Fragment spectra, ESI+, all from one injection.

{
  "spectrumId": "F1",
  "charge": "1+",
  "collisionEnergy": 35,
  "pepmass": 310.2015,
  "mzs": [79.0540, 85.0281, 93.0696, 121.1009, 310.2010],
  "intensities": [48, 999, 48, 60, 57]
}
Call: Composition C17H28NO4+; not identified further. Likely class: Fatty Acyls. Confidence 0.95. Elutes at 5.4 min.
Annotated peaks: 310.2010: C17H28NO4+ (precursor) | 121.1009: C9H13+ | 93.0696: C7H9+ | 85.0281: C4H5O2+ | 79.0540: C6H7+

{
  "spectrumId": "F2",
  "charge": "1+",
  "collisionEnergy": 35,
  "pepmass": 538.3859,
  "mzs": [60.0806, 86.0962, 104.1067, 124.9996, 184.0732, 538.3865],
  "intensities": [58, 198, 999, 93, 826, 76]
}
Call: Level 3: LPC 19:0 | C27H56NO7P | [M+H]+. Elutes at 5.5 min.
Annotated peaks: 538.3865: C27H57NO7P+ (precursor) | 184.0732: C5H15NO4P+ | 124.9996: C2H6O4P+ | 104.1067: C5H14NO+ | 86.0962: C5H12N+ | 60.0806: C3H10N+

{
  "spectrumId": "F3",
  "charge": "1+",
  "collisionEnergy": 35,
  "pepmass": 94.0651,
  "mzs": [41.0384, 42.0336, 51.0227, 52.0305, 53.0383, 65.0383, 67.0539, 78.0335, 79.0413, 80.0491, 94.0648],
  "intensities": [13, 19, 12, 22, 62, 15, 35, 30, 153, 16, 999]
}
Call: Composition C6H8N+; not identified further. Likely class: Pyridines and derivatives. Confidence 0.99. Elutes at 5.5 min.
Annotated peaks: 94.0648: C6H8N+ (precursor) | 80.0491: C5H6N+ (loss of CH2) | 79.0413: C5H5N+• | 78.0335: C5H4N+ (loss of CH4) | 67.0539: C5H7+ (loss of HCN) | 65.0383: C5H5+ (loss of CH3N) | 53.0383: C4H5+ (loss of C2H3N) | 51.0227: C4H3+ (loss of C2H5N) | 42.0336: C2H4N+ (loss of C4H4) | 41.0384: C3H5+ (loss of C3H3N)

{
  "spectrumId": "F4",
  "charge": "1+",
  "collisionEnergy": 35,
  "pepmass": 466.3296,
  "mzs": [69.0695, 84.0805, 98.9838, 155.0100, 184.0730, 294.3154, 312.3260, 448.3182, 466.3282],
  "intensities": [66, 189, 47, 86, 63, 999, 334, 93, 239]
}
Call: Ion C23H49NO6P+, likely [M+H]+ of C23H48NO6P; structure open. Likely class: Glycerophospholipids. Confidence 0.95. Elutes at 5.5 min.
Annotated peaks: 466.3282: C23H49NO6P+ (precursor) | 448.3182: C23H47NO5P+ (loss of H2O) | 312.3260: C20H42NO+ | 294.3154: C20H40N+ | 184.0730: C5H15NO4P+ | 155.0100: C3H8O5P+ | 98.9838: H4O4P+ | 84.0805: C5H10N+ | 69.0695: C5H9+

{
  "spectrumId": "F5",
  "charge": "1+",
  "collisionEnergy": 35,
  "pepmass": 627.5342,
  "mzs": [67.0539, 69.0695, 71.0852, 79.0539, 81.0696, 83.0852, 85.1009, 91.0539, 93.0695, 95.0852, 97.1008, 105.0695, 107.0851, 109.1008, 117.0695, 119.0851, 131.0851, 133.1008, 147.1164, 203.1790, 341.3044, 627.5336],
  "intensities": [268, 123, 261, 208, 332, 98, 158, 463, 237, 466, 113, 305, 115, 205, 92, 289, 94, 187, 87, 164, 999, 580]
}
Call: Composition C41H71O4+; not identified further. Likely class: Glycerolipids. Confidence 0.96. Elutes at 5.6 min.
Annotated peaks: 627.5336: C41H71O4+ (precursor) | 341.3044: C21H41O3+ | 203.1790: C15H23+ | 147.1164: C11H15+ | 133.1008: C10H13+ | 131.0851: C10H11+ | 119.0851: C9H11+ | 117.0695: C9H9+ | 109.1008: C8H13+ | 107.0851: C8H11+ | 105.0695: C8H9+ | 97.1008: C7H13+ | 95.0852: C7H11+ | 93.0695: C7H9+ | 91.0539: C7H7+ | 85.1009: C6H13+ | 83.0852: C6H11+ | 81.0696: C6H9+ | 79.0539: C6H7+ | 71.0852: C5H11+ | 69.0695: C5H9+ | 67.0539: C5H7+

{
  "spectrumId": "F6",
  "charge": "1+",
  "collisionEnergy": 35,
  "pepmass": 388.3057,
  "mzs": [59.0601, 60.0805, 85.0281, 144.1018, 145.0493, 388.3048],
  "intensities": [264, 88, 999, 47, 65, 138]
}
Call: Fragments are those of a acylcarnitine. Mass fits CAR 14:0;O, C21H41NO5, as [M+H]+. Elutes at 5.6 min.
Annotated peaks: 388.3048: C21H42NO5+ (precursor) | 145.0493: C6H9O4+ | 144.1018: C7H14NO2+ | 85.0281: C4H5O2+ | 60.0805: C3H10N+

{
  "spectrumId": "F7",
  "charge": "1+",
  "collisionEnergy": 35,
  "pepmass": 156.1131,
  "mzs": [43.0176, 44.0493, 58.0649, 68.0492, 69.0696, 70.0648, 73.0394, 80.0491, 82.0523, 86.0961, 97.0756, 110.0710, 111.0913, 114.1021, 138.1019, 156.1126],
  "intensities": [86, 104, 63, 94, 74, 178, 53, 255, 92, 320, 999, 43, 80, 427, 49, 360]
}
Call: Composition C7H14N3O+; not identified further. Confidence 0.98. Elutes at 5.6 min.
Annotated peaks: 156.1126: C7H14N3O+ (precursor) | 138.1019: C7H12N3+ (loss of H2O) | 114.1021: C5H12N3+ (loss of C2H2O) | 111.0913: C6H11N2+ (loss of CH3NO) | 110.0710: C5H8N3+ (loss of C2H6O) | 97.0756: C5H9N2+ (loss of C2H5NO) | 86.0961: C5H12N+ (loss of C2H2N2O) | 80.0491: C5H6N+ (loss of C2H8N2O) | 73.0394: C2H5N2O+ (loss of C5H9N) | 70.0648: C4H8N+ (loss of C3H6N2O) | 69.0696: C5H9+ (loss of C2H5N3O) | 68.0492: C4H6N+ (loss of C3H8N2O) | 58.0649: C3H8N+ (loss of C4H6N2O) | 44.0493: C2H6N+ | 43.0176: C2H3O+

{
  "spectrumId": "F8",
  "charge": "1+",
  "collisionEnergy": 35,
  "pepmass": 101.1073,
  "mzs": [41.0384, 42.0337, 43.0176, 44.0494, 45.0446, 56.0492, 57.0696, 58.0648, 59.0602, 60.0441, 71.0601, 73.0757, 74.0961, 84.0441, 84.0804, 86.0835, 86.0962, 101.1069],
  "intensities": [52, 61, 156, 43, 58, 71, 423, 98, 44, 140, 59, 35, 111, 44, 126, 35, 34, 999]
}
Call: Ion C5H13N2+, likely [M+H]+ of C5H12N2; structure open. Confidence 0.97. Elutes at 5.7 min.
Annotated peaks: 101.1069: C5H13N2+ (precursor) | 84.0804: C5H10N+ (loss of NH3) | 74.0961: C4H12N+ (loss of HCN) | 73.0757: C3H9N2+ (loss of C2H4) | 71.0601: C3H7N2+ (loss of C2H6) | 59.0602: C2H7N2+ (loss of C3H6) | 58.0648: C3H8N+ (loss of C2H5N) | 57.0696: C4H9+ (loss of CH4N2) | 56.0492: C3H6N+ (loss of C2H7N) | 44.0494: C2H6N+ (loss of C3H7N) | 42.0337: C2H4N+ (loss of C3H9N) | 41.0384: C3H5+ (loss of C2H8N2)

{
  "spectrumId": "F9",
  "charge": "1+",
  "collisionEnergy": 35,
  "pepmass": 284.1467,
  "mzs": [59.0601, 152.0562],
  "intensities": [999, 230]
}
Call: Not annotated. Elutes at 5.7 min.

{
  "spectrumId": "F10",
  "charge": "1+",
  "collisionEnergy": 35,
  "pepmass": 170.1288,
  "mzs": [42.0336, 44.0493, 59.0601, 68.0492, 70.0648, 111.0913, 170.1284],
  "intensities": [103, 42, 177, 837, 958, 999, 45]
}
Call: Composition C8H16N3O+; not identified further. Confidence 1.00. Elutes at 5.7 min.
Annotated peaks: 170.1284: C8H16N3O+ (precursor) | 111.0913: C6H11N2+ (loss of C2H5NO) | 70.0648: C4H8N+ | 68.0492: C4H6N+ | 59.0601: C2H7N2+ | 44.0493: C2H6N+ | 42.0336: C2H4N+

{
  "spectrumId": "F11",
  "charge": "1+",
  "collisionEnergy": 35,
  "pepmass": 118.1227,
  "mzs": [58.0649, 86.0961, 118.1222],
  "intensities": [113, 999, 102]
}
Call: Composition C6H16NO+; not identified further. Confidence 1.00. Elutes at 5.7 min.
Annotated peaks: 118.1222: C6H16NO+ (precursor) | 86.0961: C5H12N+ (loss of CH4O) | 58.0649: C3H8N+ (loss of C3H8O)

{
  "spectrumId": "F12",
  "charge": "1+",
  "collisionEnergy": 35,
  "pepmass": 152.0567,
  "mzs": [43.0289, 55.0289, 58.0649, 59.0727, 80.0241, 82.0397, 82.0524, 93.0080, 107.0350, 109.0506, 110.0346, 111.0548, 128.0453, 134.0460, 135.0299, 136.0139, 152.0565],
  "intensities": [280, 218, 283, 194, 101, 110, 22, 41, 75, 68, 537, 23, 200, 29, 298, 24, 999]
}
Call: Composition C5H6N5O+; not identified further. Likely class: Imidazopyrimidines. May be an in-source fragment. Confidence 1.00. Elutes at 5.8 min.
Annotated peaks: 152.0565: C5H6N5O+ (precursor) | 135.0299: C5H3N4O+ (loss of NH3) | 134.0460: C5H4N5+ (loss of H2O) | 110.0346: C4H4N3O+ (loss of CH2N2) | 109.0506: C4H5N4+ (loss of HNCO) | 107.0350: C4H3N4+ (loss of CH3NO) | 93.0080: C4HN2O+ (loss of CH5N3) | 82.0397: C3H4N3+ (loss of C2H2N2O) | 80.0241: C3H2N3+ (loss of C2H4N2O) | 55.0289: C2H3N2+ (loss of C3H3N3O)

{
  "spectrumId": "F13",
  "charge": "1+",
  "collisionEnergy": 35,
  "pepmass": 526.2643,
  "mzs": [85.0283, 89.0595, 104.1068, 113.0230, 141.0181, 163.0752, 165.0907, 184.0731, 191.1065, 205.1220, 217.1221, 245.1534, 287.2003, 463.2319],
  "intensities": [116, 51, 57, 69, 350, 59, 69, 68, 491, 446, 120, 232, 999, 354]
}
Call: Tentative composition C26H40NO10+. Likely class: Prenol lipids. Confidence 0.88. Elutes at 5.8 min.
Annotated peaks: 463.2319: C25H35O8+ (loss of CH5NO2) | 287.2003: C19H27O2+ | 245.1534: C16H21O2+ | 217.1221: C14H17O2+ | 205.1220: C13H17O2+ | 191.1065: C12H15O2+ | 165.0907: C10H13O2+ | 163.0752: C10H11O2+ | 141.0181: C6H5O4+ | 113.0230: C5H5O3+ | 89.0595: C4H9O2+ | 85.0283: C4H5O2+

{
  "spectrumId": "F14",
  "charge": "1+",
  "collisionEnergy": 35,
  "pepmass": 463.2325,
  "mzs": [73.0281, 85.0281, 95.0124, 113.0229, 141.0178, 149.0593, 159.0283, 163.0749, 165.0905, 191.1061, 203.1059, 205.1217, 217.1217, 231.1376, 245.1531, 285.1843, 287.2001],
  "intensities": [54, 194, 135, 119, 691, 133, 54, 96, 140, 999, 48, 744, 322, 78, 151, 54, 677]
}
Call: Composition C25H35O8+; not identified further. Confidence 0.98. Elutes at 5.8 min.
Annotated peaks: 287.2001: C19H27O2+ | 285.1843: C19H25O2+ | 245.1531: C16H21O2+ | 231.1376: C15H19O2+ | 217.1217: C14H17O2+ | 205.1217: C13H17O2+ | 203.1059: C13H15O2+ | 191.1061: C12H15O2+ | 165.0905: C10H13O2+ | 163.0749: C10H11O2+ | 159.0283: C6H7O5+ | 149.0593: C9H9O2+ | 141.0178: C6H5O4+ | 113.0229: C5H5O3+ | 95.0124: C5H3O2+ | 85.0281: C4H5O2+ | 73.0281: C3H5O2+

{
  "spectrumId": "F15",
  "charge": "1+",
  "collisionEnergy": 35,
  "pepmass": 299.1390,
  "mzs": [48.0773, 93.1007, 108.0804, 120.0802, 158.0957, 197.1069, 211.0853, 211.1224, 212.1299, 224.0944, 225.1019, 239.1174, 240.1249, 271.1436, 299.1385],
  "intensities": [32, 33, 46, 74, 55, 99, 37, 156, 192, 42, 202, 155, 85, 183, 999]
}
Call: Tentative composition C17H19N2O3+. Confidence 0.79. Elutes at 5.8 min.
Annotated peaks: 299.1385: C17H19N2O3+ (precursor) | 271.1436: C16H19N2O2+ (loss of CO) | 240.1249: C15H16N2O+• | 239.1174: C15H15N2O+ (loss of C2H4O2) | 225.1019: C14H13N2O+ (loss of C3H6O2) | 224.0944: C14H12N2O+• | 212.1299: C14H16N2+• | 211.1224: C14H15N2+ (loss of C3H4O3) | 211.0853: C13H11N2O+ (loss of C4H8O2) | 197.1069: C13H13N2+ | 158.0957: C11H12N+ | 120.0802: C8H10N+ | 108.0804: C7H10N+

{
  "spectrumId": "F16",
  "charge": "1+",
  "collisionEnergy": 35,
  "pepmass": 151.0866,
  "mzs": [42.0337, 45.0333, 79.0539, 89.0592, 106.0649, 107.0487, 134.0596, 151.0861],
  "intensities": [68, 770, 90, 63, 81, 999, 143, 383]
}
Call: Composition C8H11N2O+; not identified further. Confidence 1.00. Elutes at 5.8 min.
Annotated peaks: 151.0861: C8H11N2O+ (precursor) | 134.0596: C8H8NO+ (loss of NH3) | 107.0487: C7H7O+ (loss of CH4N2) | 106.0649: C7H8N+ (loss of CH3NO) | 79.0539: C6H7+ (loss of C2H4N2O) | 45.0333: C2H5O+ | 42.0337: C2H4N+

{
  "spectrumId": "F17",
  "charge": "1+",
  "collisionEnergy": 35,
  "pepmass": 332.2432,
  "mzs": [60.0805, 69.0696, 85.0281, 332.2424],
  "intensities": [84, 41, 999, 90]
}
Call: Fragments are those of a acylcarnitine. Mass fits CAR 10:0;O, C17H33NO5, as [M+H]+. Elutes at 5.8 min.
Annotated peaks: 332.2424: C17H34NO5+ (precursor) | 85.0281: C4H5O2+ | 69.0696: C5H9+ | 60.0805: C3H10N+

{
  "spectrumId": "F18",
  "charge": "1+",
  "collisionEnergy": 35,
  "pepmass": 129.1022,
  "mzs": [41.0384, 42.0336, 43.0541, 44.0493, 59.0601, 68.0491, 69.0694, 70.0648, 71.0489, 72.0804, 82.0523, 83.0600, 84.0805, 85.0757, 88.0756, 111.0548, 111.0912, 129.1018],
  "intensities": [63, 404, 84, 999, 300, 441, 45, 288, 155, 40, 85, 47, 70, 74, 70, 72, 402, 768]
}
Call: Ion C6H13N2O+, likely [M+H]+ of C6H12N2O; structure open. Confidence 0.83. Elutes at 5.9 min.
Annotated peaks: 129.1018: C6H13N2O+ (precursor) | 111.0912: C6H11N2+ (loss of H2O) | 88.0756: C4H10NO+ (loss of C2H3N) | 85.0757: C4H9N2+ (loss of C2H4O) | 84.0805: C5H10N+ (loss of CH3NO) | 83.0600: C4H7N2+ (loss of C2H6O) | 72.0804: C4H10N+ (loss of C2H3NO) | 71.0489: C4H7O+ (loss of C2H6N2) | 70.0648: C4H8N+ (loss of C2H5NO) | 69.0694: C5H9+ (loss of CH4N2O) | 68.0491: C4H6N+ (loss of C2H7NO) | 59.0601: C2H7N2+ (loss of C4H6O) | 44.0493: C2H6N+ (loss of C4H7NO) | 43.0541: C3H7+ (loss of C3H6N2O) | 42.0336: C2H4N+ (loss of C4H9NO) | 41.0384: C3H5+ (loss of C3H8N2O)
Candidates for C6H12N2O [M+H]+, with the chance of each: CC1=NC(C)CC(O)N1 (in silico) 0.10 | N-ethenyl-2-hydroxy-N'-methylpropanimidamide, C=CNC(=NC)C(C)O 0.04 | not listed 0.86

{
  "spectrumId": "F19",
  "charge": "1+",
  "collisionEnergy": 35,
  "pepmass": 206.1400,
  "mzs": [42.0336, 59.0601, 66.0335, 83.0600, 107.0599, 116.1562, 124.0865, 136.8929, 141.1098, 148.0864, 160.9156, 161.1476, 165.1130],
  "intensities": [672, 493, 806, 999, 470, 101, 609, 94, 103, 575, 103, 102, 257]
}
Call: Composition C10H16N5+; not identified further. Confidence 0.94. Elutes at 6.0 min.
Annotated peaks: 165.1130: C8H13N4+ (loss of C2H3N) | 148.0864: C8H10N3+ (loss of C2H6N2) | 124.0865: C6H10N3+ (loss of C4H6N2) | 107.0599: C6H7N2+ (loss of C4H9N3) | 83.0600: C4H7N2+ | 66.0335: C4H4N+ | 59.0601: C2H7N2+ | 42.0336: C2H4N+

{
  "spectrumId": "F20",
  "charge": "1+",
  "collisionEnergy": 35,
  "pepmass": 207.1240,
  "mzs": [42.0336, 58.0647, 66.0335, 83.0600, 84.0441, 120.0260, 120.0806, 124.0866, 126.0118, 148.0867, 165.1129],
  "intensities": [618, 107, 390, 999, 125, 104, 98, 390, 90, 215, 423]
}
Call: Composition C10H15N4O+; not identified further. Confidence 0.93. Elutes at 6.0 min.
Annotated peaks: 165.1129: C8H13N4+ (loss of C2H2O) | 148.0867: C8H10N3+ (loss of C2H5NO) | 124.0866: C6H10N3+ (loss of C4H5NO) | 120.0806: C8H10N+ (loss of C2H5N3O) | 84.0441: C4H6NO+ | 83.0600: C4H7N2+ | 66.0335: C4H4N+ | 58.0647: C3H8N+ | 42.0336: C2H4N+

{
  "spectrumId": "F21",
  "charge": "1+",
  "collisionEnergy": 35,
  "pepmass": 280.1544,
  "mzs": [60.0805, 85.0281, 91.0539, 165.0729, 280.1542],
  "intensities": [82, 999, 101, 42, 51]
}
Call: Composition C15H22NO4+; not identified further. Likely class: Fatty Acyls. Confidence 1.00. Elutes at 6.0 min.
Annotated peaks: 280.1542: C15H22NO4+ (precursor) | 91.0539: C7H7+ | 85.0281: C4H5O2+ | 60.0805: C3H10N+

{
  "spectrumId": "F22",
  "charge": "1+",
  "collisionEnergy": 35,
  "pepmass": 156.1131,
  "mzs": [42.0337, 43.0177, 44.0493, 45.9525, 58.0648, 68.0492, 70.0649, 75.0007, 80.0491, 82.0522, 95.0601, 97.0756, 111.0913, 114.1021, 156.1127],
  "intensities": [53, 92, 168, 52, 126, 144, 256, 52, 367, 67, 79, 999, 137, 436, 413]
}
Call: Composition C7H14N3O+; not identified further. Confidence 0.98. Elutes at 6.0 min.
Annotated peaks: 156.1127: C7H14N3O+ (precursor) | 114.1021: C5H12N3+ (loss of C2H2O) | 111.0913: C6H11N2+ (loss of CH3NO) | 97.0756: C5H9N2+ (loss of C2H5NO) | 95.0601: C5H7N2+ (loss of C2H7NO) | 80.0491: C5H6N+ (loss of C2H8N2O) | 70.0649: C4H8N+ (loss of C3H6N2O) | 68.0492: C4H6N+ (loss of C3H8N2O) | 58.0648: C3H8N+ (loss of C4H6N2O) | 44.0493: C2H6N+ | 43.0177: C2H3O+ | 42.0337: C2H4N+

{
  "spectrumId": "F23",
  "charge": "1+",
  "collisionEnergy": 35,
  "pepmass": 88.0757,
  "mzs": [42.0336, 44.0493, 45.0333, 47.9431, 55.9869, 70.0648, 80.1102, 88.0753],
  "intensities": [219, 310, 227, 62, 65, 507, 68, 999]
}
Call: Composition C4H10NO+; not identified further. Confidence 1.00. Elutes at 6.0 min.
Annotated peaks: 88.0753: C4H10NO+ (precursor) | 70.0648: C4H8N+ (loss of H2O) | 45.0333: C2H5O+ (loss of C2H5N) | 44.0493: C2H6N+ (loss of C2H4O) | 42.0336: C2H4N+ (loss of C2H6O)

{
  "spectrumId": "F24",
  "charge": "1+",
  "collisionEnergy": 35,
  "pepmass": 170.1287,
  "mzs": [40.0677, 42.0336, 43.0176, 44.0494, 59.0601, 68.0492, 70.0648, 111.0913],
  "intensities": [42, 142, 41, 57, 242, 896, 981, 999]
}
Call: Composition C8H16N3O+; not identified further. Confidence 1.00. Elutes at 6.1 min.
Annotated peaks: 111.0913: C6H11N2+ (loss of C2H5NO) | 70.0648: C4H8N+ | 68.0492: C4H6N+ | 59.0601: C2H7N2+ | 44.0494: C2H6N+ | 43.0176: C2H3O+ | 42.0336: C2H4N+

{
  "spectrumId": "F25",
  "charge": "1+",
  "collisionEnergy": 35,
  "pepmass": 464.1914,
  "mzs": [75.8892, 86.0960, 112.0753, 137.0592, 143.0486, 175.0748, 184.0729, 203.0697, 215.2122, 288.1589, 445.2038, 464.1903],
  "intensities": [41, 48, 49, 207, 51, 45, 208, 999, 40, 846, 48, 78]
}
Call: Ion C23H30NO9+, likely [M+H]+ of C23H29NO9; structure open. Likely class: Organooxygen compounds. Confidence 0.96. Elutes at 6.2 min.
Annotated peaks: 464.1903: C23H30NO9+ (precursor) | 288.1589: C17H22NO3+ | 203.0697: C12H11O3+ | 184.0729: C9H12O4+• | 175.0748: C11H11O2+ | 143.0486: C10H7O+ | 137.0592: C8H9O2+ | 112.0753: C6H10NO+ | 86.0960: C5H12N+
Candidates for C23H29NO9 [M+H]+, with the chance of each: COc1cc(C=CC=CC(=O)N2CCCCC2)ccc1OC1OC(C(=O)O)C(O)C(O)C1O (in silico) 0.21 | COc1ccc(C=CC=CC(=O)N2CCCCC2)cc1OC1OC(C(=O)O)C(O)C(O)C1O (in silico) 0.03 | not listed 0.76

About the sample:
Organism: Homo sapiens
MS platform: Thermo Orbitrap Fusion Lumos Tribrid
Study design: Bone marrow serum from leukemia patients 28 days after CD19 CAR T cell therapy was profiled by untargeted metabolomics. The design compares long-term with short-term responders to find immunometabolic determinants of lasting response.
Run details: method: HILIC positive; treatment: CD19 CAR T cell therapy; clinical group: leukemia, long-term responder to CD19 CAR T therapy; time: day 28 after CAR T infusion; material: bone marrow serum
Title: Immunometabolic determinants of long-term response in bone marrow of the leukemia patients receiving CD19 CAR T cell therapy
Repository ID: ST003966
